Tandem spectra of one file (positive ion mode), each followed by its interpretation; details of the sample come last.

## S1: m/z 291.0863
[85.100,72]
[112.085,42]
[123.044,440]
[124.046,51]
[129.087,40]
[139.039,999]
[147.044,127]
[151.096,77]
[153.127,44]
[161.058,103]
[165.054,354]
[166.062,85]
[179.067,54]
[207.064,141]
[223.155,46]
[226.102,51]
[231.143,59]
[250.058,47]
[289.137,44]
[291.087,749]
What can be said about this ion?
Fragment formulas: 207.064 C11H11O4+, 165.054 C9H9O3+, 147.044 C9H7O2+, 139.039 C7H7O3+, 123.044 C7H7O2+. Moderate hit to epicatechin, Oc1cc(O)c2c(c1)OC(c1ccc(O)c(O)c1)C(O)C2; C15H14O6 as [M+H]+. The formula is firmer than the structure. The spectrum does not separate it from 3`,4,4`,5,7-Pentahydroxyflavan (Oc1cc(O)c2c(c1)OC(c1ccc(O)c(O)c1)CC2O). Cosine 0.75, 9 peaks. Retention 2.5 min.

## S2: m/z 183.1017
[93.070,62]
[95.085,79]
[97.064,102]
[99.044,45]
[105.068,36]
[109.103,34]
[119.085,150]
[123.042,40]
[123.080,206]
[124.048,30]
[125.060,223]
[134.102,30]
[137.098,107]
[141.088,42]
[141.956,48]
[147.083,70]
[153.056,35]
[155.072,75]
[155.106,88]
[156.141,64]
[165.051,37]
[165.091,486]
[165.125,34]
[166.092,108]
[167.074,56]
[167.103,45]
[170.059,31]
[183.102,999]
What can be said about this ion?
Ion C10H15O3+, likely [M+H]+ of C10H14O3; structure open. Retention 2.6 min.

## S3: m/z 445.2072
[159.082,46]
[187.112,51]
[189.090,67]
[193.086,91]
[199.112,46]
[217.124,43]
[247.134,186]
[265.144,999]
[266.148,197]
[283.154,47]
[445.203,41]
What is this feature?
Level 3: C21H32O10 | [M+H]+ | CC(C=CC1(O)C2(C)COC1(C)CC(OC1OC(CO)C(O)C(O)C1O)C2)=CC(=O)O or isomer. (Prenol lipids). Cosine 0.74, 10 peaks. Retention 2.9 min.

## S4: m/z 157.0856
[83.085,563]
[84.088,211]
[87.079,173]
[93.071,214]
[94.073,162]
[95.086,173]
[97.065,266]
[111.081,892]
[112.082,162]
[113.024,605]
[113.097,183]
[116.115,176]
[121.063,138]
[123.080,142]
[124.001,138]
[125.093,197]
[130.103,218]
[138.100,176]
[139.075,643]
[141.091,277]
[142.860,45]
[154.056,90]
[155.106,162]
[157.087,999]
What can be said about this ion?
Ion formula C8H13O3+; adduct and structure open. Retention 3.0 min.

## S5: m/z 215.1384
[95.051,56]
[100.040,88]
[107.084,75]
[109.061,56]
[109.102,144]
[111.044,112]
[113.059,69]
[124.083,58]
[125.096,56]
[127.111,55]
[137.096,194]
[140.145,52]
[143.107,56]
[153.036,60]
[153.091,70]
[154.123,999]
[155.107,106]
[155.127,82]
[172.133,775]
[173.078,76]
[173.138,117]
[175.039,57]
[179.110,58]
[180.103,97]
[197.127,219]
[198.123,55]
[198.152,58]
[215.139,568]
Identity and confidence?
Ion C10H19N2O3+, likely [M+H]+ of C10H18N2O3; structure open. Retention 3.0 min.
Ranked candidates for C10H18N2O3 [M+H]+: Dethiobiotin, CC1NC(=O)NC1CCCCCC(=O)O, p=0.37 | 2-[1-[(carbamoylamino)methyl]cyclohexyl]acetic acid, NC(=O)NCC1(CC(=O)O)CCCCC1, p=0.16 | none of these, p=0.47

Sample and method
Listed for the study as a whole: Homo sapiens, environmental samples
MS platform: maXis
Preparation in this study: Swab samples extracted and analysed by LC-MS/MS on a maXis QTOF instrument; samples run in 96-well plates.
Material: house wall surface
Dataset: Amazon skin and environmental samples
